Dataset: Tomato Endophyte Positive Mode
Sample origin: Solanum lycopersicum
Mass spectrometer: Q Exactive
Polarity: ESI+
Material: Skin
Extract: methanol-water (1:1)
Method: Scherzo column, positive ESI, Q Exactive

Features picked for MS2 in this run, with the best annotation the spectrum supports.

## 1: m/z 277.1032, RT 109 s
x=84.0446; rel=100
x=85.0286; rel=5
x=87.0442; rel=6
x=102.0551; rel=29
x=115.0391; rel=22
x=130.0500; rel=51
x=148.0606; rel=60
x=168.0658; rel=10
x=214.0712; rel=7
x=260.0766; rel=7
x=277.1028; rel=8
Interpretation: [M+H]+, C10H16N2O7, NC(CCC(=O)NC(CCC(=O)O)C(=O)O)C(=O)O, .gamma.-Glutamyl-L-glutamic Acid [level 2] Isomers are not excluded.
Peaks:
  84.0446 C4H6NO+
  85.0286 C4H5O2+
  102.0551 C4H8NO2+ from *CCC(N)C(=O)O
  130.0500 C5H8NO3+ from *C(=O)CCC(N)C(=O)O
  148.0606 C5H10NO4+ from *NC(CCC(=O)O)C(=O)O
  168.0658 C8H10NO3+
  214.0712 C9H12NO5+
  260.0766 C10H14NO7+
  277.1028 precursor

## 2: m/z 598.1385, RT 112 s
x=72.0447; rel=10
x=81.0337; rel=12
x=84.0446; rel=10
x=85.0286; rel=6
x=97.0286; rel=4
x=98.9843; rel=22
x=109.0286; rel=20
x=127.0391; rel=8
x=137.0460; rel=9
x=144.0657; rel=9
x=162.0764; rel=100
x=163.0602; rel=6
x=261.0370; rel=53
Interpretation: Composition C18H33NO19P+; not identified further. Class: Organooxygen compounds.
Peaks:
  72.0447 C3H6NO+
  81.0337 C5H5O+
  84.0446 C4H6NO+
  85.0286 C4H5O2+
  97.0286 C5H5O2+
  98.9843 H4O4P+
  109.0286 C6H5O2+
  127.0391 C6H7O3+
  144.0657 C6H10NO3+
  162.0764 C6H12NO4+
  163.0602 C6H11O5+
  261.0370 C6H14O9P+

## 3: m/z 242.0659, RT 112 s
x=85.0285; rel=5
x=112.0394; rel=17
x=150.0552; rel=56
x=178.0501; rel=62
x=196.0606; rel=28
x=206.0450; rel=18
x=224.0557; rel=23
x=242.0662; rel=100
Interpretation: Likely formula C10H11NO6 ([M+H]+, ion C10H12NO6+). Class: Carboxylic acids and derivatives.
Peaks:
  85.0285 C4H5O2+
  112.0394 C5H6NO2+
  150.0552 C8H8NO2+
  178.0501 C9H8NO3+
  196.0606 C9H10NO4+
  206.0450 C10H8NO4+
  224.0557 C10H10NO5+
  242.0662 precursor
Chance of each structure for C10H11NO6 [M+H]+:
  2-(3-methyl-2,5-dioxopyrrol-1-yl)pentanedioic acid, CC1=CC(=O)N(C(CCC(=O)O)C(=O)O)C1=O 0.42
  2-(4-methyl-2,5-dioxopyrrol-3-yl)pentanedioic acid, CC1=C(C(CCC(=O)O)C(=O)O)C(=O)NC1=O 0.04
  something else 0.54

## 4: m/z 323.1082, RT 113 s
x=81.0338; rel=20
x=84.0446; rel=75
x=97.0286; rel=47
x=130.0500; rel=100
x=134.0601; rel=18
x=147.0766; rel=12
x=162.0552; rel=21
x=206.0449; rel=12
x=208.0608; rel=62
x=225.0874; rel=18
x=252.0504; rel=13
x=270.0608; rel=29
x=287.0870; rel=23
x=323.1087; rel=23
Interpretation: Likely formula C11H18N2O9 ([M+H]+, ion C11H19N2O9+). Class: Carboxylic acids and derivatives.
Peaks:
  81.0338 C5H5O+
  84.0446 C4H6NO+
  97.0286 C5H5O2+
  130.0500 C5H8NO3+
  134.0601 C8H8NO+
  147.0766 C5H11N2O3+
  162.0552 C9H8NO2+
  206.0449 C10H8NO4+
  208.0608 C10H10NO4+
  225.0874 C10H13N2O4+
  252.0504 C11H10NO6+
  270.0608 C11H12NO7+
  287.0870 C11H15N2O7+
  323.1087 precursor

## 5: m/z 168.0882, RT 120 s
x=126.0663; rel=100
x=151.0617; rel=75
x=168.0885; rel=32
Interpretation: Likely formula C6H9N5O ([M+H]+, ion C6H10N5O+). Class: Diazines.
Peaks:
  126.0663 C5H8N3O+
  151.0617 C6H7N4O+
  168.0885 precursor

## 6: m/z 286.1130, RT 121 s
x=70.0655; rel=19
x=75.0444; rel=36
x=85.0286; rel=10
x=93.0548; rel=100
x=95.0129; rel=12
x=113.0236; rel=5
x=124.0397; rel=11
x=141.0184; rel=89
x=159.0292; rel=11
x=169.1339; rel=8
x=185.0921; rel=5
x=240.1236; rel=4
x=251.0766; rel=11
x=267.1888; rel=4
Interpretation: Likely formula C9H16O9 ([M+NH4]+, ion C9H20NO9+).
Peaks:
  75.0444 C3H7O2+
  85.0286 C4H5O2+
  93.0548 C3H9O3+
  95.0129 C5H3O2+
  113.0236 C5H5O3+
  141.0184 C6H5O4+
  159.0292 C6H7O5+
  251.0766 C9H15O8+

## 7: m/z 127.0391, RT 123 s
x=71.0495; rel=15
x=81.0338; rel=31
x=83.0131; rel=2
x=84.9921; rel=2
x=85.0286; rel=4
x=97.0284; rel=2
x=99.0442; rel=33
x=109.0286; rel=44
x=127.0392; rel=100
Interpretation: Composition C6H7O3+; not identified further.
Peaks:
  71.0495 C4H7O+
  81.0338 C5H5O+
  83.0131 C4H3O2+
  84.9921 C3HO3+
  85.0286 C4H5O2+
  97.0284 C5H5O2+
  99.0442 C5H7O2+
  109.0286 C6H5O2+
  127.0392 precursor

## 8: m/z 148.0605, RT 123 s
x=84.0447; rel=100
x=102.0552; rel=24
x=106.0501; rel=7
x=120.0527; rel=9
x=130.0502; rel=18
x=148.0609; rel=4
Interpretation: C5H9NO4, seen as [M+H]+. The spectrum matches glutamic acid, NC(CCC(=O)O)C(=O)O (MSI level 2).
Peaks:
  84.0447 C4H6NO+
  102.0552 C4H8NO2+
  130.0502 C5H8NO3+
  148.0609 precursor

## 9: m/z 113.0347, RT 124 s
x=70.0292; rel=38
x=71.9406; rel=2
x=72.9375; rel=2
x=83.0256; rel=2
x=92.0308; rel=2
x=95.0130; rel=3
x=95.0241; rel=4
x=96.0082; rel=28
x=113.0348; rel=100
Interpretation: Neutral formula C4H4N2O2 ([M+H]+); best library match Uracil, SMILES O=c1cc[nH]c(=O)[nH]1. (Organoheterocyclic compounds > Diazines).
Peaks:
  70.0292 C3H4NO+
  95.0241 C4H3N2O+
  96.0082 C4H2NO2+
  113.0348 precursor

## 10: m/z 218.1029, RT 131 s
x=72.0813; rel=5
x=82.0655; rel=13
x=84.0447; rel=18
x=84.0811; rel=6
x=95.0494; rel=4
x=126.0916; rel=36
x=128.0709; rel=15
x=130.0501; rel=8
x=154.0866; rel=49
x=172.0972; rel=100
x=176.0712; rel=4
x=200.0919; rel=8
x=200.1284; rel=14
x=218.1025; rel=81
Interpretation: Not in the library, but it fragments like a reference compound (CC(NC(CCC(=O)O)C(=O)O)C(=O)O) offset by -1.9793 = +CH2 -O. So [M+H]+ of C9H15NO5. The scaffold is a hypothesis.
Peaks:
  82.0655 C5H8N+
  84.0447 C4H6NO+
  126.0916 C7H12NO+
  128.0709 C6H10NO2+
  154.0866 C8H12NO2+
  172.0972 C8H14NO3+
  200.0919 C9H14NO4+
  218.1025 precursor

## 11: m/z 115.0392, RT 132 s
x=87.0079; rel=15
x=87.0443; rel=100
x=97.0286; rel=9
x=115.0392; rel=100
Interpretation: Composition C5H7O3+; not identified further.
Peaks:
  87.0079 C3H3O3+
  87.0443 C4H7O2+
  97.0286 C5H5O2+
  115.0392 precursor

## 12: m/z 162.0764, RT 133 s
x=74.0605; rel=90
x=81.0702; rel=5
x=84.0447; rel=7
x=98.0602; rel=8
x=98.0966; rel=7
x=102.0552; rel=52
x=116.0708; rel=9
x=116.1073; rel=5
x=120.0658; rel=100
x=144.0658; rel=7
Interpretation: Likely formula C6H11NO4 ([M+H]+, ion C6H12NO4+). Class: Carboxylic acids and derivatives.
Peaks:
  74.0605 C3H8NO+
  84.0447 C4H6NO+
  98.0602 C5H8NO+
  102.0552 C4H8NO2+
  116.0708 C5H10NO2+
  120.0658 C4H10NO3+
  144.0658 C6H10NO3+
Chance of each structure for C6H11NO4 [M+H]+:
  N-acetyl-threonine, CC(=O)NC(C(=O)O)C(C)O 0.35
  something else 0.65

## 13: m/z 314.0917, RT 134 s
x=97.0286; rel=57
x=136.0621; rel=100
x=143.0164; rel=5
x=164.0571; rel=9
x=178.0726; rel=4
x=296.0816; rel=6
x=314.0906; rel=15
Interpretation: Neutral formula C11H15N5O4S ([M+H]+); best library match 5'-Deoxy-5'-(methylsulfinyl)adenosine, SMILES CS(=O)CC1OC(n2cnc3c(N)ncnc32)C(O)C1O. Class: 5'-deoxyribonucleosides.
Peaks:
  97.0286 C5H5O2+
  136.0621 C5H6N5+ protonated adenine
  143.0164 C6H7O2S+
  164.0571 C6H6N5O+
  178.0726 C7H8N5O+
  314.0906 precursor

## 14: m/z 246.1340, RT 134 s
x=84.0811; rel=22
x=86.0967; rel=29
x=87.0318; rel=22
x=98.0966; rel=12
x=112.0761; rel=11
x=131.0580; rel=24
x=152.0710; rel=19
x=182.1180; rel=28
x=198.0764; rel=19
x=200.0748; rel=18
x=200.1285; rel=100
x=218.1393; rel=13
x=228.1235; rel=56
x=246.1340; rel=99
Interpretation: Composition C11H20NO5+; not identified further. Class: Carboxylic acids and derivatives.
Peaks:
  84.0811 C5H10N+
  86.0967 C5H12N+
  98.0966 C6H12N+
  112.0761 C6H10NO+
  152.0710 C8H10NO2+
  182.1180 C10H16NO2+
  198.0764 C9H12NO4+
  200.1285 C10H18NO3+
  218.1393 C10H20NO4+
  228.1235 C11H18NO4+
  246.1340 precursor

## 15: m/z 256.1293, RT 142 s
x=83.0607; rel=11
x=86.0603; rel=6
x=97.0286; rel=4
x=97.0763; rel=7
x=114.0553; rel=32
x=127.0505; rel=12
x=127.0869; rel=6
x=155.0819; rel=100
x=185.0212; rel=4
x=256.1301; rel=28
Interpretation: Composition C11H18N3O4+; not identified further. Class: Carboxylic acids and derivatives.
Peaks:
  83.0607 C4H7N2+
  86.0603 C4H8NO+
  97.0286 C5H5O2+
  97.0763 C5H9N2+
  114.0553 C5H8NO2+
  127.0505 C5H7N2O2+
  127.0869 C6H11N2O+
  155.0819 C7H11N2O2+
  256.1301 precursor

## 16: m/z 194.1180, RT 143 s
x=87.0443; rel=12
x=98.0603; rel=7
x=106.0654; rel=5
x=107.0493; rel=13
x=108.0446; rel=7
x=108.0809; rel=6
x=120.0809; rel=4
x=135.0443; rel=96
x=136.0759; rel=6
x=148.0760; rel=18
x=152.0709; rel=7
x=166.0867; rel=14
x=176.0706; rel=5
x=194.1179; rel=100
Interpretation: Likely formula C11H15NO2 ([M+H]+, ion C11H16NO2+).
Peaks:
  87.0443 C4H7O2+
  98.0603 C5H8NO+
  106.0654 C7H8N+
  107.0493 C7H7O+
  108.0446 C6H6NO+
  108.0809 C7H10N+
  120.0809 C8H10N+
  135.0443 C8H7O2+
  136.0759 C8H10NO+
  148.0760 C9H10NO+
  152.0709 C8H10NO2+
  166.0867 C9H12NO2+
  194.1179 precursor

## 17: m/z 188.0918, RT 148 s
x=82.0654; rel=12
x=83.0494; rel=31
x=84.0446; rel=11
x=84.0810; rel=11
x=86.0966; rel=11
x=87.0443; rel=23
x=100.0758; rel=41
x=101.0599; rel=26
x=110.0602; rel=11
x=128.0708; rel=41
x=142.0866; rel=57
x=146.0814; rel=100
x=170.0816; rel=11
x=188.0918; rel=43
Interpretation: Composition C8H14NO4+; not identified further.
Peaks:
  82.0654 C5H8N+
  83.0494 C5H7O+
  84.0446 C4H6NO+
  84.0810 C5H10N+
  86.0966 C5H12N+
  87.0443 C4H7O2+
  100.0758 C5H10NO+
  101.0599 C5H9O2+
  110.0602 C6H8NO+
  128.0708 C6H10NO2+
  142.0866 C7H12NO2+
  146.0814 C6H12NO3+
  170.0816 C8H12NO3+
  188.0918 precursor

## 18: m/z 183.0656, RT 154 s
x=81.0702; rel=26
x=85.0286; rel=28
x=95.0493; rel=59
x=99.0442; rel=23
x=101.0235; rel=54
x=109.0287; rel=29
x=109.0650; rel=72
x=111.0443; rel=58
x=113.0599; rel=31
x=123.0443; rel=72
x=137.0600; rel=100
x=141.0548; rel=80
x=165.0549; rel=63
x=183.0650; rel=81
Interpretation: Composition C9H11O4+; not identified further.
Peaks:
  81.0702 C6H9+
  85.0286 C4H5O2+
  95.0493 C6H7O+
  99.0442 C5H7O2+
  101.0235 C4H5O3+
  109.0287 C6H5O2+
  109.0650 C7H9O+
  111.0443 C6H7O2+
  113.0599 C6H9O2+
  123.0443 C7H7O2+
  137.0600 C8H9O2+
  141.0548 C7H9O3+
  165.0549 C9H9O3+
  183.0650 precursor

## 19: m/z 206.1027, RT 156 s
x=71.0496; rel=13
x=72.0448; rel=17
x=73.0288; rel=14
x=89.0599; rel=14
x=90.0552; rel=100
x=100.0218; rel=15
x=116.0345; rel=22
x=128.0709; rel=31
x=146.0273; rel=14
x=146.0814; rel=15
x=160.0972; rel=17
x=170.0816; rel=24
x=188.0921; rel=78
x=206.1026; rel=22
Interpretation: Likely formula C8H15NO5 ([M+H]+, ion C8H16NO5+).
Peaks:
  71.0496 C4H7O+
  72.0448 C3H6NO+
  73.0288 C3H5O2+
  89.0599 C4H9O2+
  90.0552 C3H8NO2+
  116.0345 C4H6NO3+
  128.0709 C6H10NO2+
  146.0814 C6H12NO3+
  160.0972 C7H14NO3+
  170.0816 C8H12NO3+
  188.0921 C8H14NO4+
  206.1026 precursor
Chance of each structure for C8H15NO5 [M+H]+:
  3-[(2,3-dihydroxy-3-methylbutanoyl)amino]propanoic acid, CC(C)(O)C(O)C(=O)NCCC(=O)O 0.31
  3-[(2,4-dihydroxy-3-methylbutanoyl)amino]propanoic acid, CC(CO)C(O)C(=O)NCCC(=O)O 0.04
  something else 0.65

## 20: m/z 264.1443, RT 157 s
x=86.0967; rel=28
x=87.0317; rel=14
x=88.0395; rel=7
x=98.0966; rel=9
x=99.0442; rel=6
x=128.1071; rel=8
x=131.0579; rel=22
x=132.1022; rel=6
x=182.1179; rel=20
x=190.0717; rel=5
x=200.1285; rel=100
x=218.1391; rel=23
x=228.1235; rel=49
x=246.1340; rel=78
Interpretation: Level 3: related to the [M+H]+ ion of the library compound, CC(C)CC(NC(C=O)C(O)C(O)C(O)CO)C(=O)O, with -CH2O (-30.0106 Da). That gives C11H21NO6 ([M+H]+). The link is tentative.
Peaks:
  86.0967 C5H12N+
  88.0395 C3H6NO2+
  98.0966 C6H12N+
  99.0442 C5H7O2+
  128.1071 C7H14NO+
  132.1022 C6H14NO2+
  182.1179 C10H16NO2+
  190.0717 C7H12NO5+
  200.1285 C10H18NO3+
  218.1391 C10H20NO4+
  228.1235 C11H18NO4+
  246.1340 C11H20NO5+

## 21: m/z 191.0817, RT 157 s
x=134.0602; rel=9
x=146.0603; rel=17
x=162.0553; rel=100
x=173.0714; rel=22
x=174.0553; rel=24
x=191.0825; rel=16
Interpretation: Likely formula C10H10N2O2 ([M+H]+, ion C10H11N2O2+).
Peaks:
  134.0602 C8H8NO+
  146.0603 C9H8NO+
  162.0553 C9H8NO2+
  173.0714 C10H9N2O+
  174.0553 C10H8NO2+
  191.0825 precursor

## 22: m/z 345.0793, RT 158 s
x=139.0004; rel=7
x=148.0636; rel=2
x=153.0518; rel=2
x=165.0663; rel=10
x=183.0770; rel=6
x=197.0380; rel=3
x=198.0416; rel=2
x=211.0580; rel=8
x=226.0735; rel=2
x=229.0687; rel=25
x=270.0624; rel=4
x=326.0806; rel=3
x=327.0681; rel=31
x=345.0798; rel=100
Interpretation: Likely formula C12H18O10 ([M+Na]+, ion C12H18NaO10+).
Peaks:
  139.0004 C4H4NaO4+
  153.0518 C6H10NaO3+
  211.0580 C8H12NaO5+
  229.0687 C8H14NaO6+
  327.0681 C12H16NaO9+
  345.0798 precursor
Chance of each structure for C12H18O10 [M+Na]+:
  Lepidimoic acid, CC1OC(O)C(OC2OC(C(=O)O)=CC(O)C2O)C(O)C1O 0.23
  CC(O)C(O)C(O)C(C=O)OC1OC(C(=O)O)=CC(O)C1O 0.05
  CC(O)C1OC(O)C(OC2OC(C(=O)O)=CC(O)C2O)C1O 0.03
  something else 0.69

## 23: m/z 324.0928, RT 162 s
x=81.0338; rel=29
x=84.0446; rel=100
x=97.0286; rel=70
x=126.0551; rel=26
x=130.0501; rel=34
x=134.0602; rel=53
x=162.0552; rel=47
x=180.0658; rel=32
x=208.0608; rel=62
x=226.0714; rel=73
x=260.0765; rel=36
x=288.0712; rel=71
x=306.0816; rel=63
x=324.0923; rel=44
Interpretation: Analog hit: a known compound | O=CC(NC(CCC(=O)O)C(=O)O)C(O)C(O)C(O)CO | [M+H]+ | delta +13.9793 | +O -H2. So [M+H]+ of C11H17NO10. Treat the relationship as a lead only.
Peaks:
  84.0446 C4H6NO+
  97.0286 C5H5O2+
  126.0551 C6H8NO2+
  130.0501 C5H8NO3+
  180.0658 C9H10NO3+
  208.0608 C10H10NO4+
  226.0714 C10H12NO5+
  260.0765 C10H14NO7+
  288.0712 C11H14NO8+
  306.0816 C11H16NO9+
  324.0923 precursor

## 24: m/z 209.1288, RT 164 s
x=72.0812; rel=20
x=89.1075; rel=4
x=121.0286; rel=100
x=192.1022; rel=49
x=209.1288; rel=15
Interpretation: Composition C11H17N2O2+; not identified further.
Peaks:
  72.0812 C4H10N+
  89.1075 C4H13N2+
  121.0286 C7H5O2+
  192.1022 C11H14NO2+
  209.1288 precursor

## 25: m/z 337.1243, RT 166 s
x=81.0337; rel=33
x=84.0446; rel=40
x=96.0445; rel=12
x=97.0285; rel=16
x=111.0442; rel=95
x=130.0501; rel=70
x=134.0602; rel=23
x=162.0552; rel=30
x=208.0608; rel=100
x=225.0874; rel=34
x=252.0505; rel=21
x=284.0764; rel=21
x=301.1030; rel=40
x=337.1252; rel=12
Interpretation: Likely formula C12H20N2O9 ([M+H]+, ion C12H21N2O9+). Class: Carboxylic acids and derivatives.
Peaks:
  81.0337 C5H5O+
  84.0446 C4H6NO+
  96.0445 C5H6NO+
  97.0285 C5H5O2+
  111.0442 C6H7O2+
  130.0501 C5H8NO3+
  134.0602 C8H8NO+
  162.0552 C9H8NO2+
  208.0608 C10H10NO4+
  225.0874 C10H13N2O4+
  252.0505 C11H10NO6+
  284.0764 C12H14NO7+
  301.1030 C12H17N2O7+
  337.1252 precursor

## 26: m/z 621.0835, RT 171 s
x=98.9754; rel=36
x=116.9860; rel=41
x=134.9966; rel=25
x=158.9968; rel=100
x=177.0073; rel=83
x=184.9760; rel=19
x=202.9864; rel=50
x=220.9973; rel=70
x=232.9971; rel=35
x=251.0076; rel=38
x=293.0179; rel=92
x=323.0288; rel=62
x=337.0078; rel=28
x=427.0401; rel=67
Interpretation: No annotation.

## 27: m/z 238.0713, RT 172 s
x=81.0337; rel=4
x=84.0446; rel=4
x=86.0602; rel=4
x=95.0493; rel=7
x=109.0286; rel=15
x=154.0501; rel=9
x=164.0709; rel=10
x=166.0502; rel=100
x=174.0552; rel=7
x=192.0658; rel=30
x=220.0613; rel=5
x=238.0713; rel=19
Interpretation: Composition C11H12NO5+; not identified further.
Peaks:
  81.0337 C5H5O+
  84.0446 C4H6NO+
  86.0602 C4H8NO+
  95.0493 C6H7O+
  109.0286 C6H5O2+
  154.0501 C7H8NO3+
  164.0709 C9H10NO2+
  166.0502 C8H8NO3+
  174.0552 C10H8NO2+
  192.0658 C10H10NO3+
  220.0613 C11H10NO4+
  238.0713 precursor

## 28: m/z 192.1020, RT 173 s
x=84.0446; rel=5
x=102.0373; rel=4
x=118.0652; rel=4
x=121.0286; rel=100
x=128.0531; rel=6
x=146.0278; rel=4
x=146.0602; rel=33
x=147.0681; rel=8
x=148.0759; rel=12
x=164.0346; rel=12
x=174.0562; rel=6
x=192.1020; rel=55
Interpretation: Composition C11H14NO2+; not identified further.
Peaks:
  84.0446 C4H6NO+
  118.0652 C8H8N+
  121.0286 C7H5O2+
  146.0602 C9H8NO+
  148.0759 C9H10NO+
  192.1020 precursor

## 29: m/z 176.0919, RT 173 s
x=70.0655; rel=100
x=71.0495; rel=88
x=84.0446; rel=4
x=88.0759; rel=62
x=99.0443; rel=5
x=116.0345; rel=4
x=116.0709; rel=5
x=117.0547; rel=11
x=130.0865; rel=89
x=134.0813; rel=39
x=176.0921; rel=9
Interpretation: Likely formula C7H13NO4 ([M+H]+, ion C7H14NO4+).
Peaks:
  70.0655 C4H8N+
  71.0495 C4H7O+
  84.0446 C4H6NO+
  88.0759 C4H10NO+
  99.0443 C5H7O2+
  116.0345 C4H6NO3+
  116.0709 C5H10NO2+
  117.0547 C5H9O3+
  130.0865 C6H12NO2+
  134.0813 C5H12NO3+
  176.0921 precursor
Chance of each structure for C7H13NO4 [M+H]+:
  5-acetamido-2-hydroxypentanoic acid, CC(=O)NCCCC(O)C(=O)O 0.11
  2-acetamido-5-hydroxypentanoic acid, CC(=O)NC(CCCO)C(=O)O (in silico) 0.07
  something else 0.82

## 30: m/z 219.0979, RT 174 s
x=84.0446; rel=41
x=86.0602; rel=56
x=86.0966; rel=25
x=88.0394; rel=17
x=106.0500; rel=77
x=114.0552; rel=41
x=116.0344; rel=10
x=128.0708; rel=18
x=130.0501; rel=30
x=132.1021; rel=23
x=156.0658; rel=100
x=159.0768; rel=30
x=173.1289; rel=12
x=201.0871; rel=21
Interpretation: Likely formula C8H14N2O5 ([M+H]+, ion C8H15N2O5+). Class: Carboxylic acids and derivatives.
Peaks:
  84.0446 C4H6NO+
  86.0602 C4H8NO+
  86.0966 C5H12N+
  88.0394 C3H6NO2+
  106.0500 C3H8NO3+
  114.0552 C5H8NO2+
  116.0344 C4H6NO3+
  128.0708 C6H10NO2+
  130.0501 C5H8NO3+
  132.1021 C6H14NO2+
  156.0658 C7H10NO3+
  159.0768 C6H11N2O3+
  201.0871 C8H13N2O4+

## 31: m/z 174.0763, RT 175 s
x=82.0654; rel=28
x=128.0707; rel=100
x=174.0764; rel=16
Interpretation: Likely formula C7H11NO4 ([M+H]+, ion C7H12NO4+). Class: Carboxylic acids and derivatives.
Peaks:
  82.0654 C5H8N+
  128.0707 C6H10NO2+
  174.0764 precursor

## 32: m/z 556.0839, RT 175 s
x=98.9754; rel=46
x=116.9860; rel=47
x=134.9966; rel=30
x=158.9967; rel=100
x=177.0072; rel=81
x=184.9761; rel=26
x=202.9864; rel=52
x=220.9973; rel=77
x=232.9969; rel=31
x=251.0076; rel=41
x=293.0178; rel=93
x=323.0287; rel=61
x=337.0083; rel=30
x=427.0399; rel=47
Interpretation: Unassigned.

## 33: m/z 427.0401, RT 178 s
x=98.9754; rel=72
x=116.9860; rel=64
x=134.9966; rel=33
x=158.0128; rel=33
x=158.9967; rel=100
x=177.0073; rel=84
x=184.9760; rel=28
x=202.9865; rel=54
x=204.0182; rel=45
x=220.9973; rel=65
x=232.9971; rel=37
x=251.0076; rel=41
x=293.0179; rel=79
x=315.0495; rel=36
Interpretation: Not annotated.
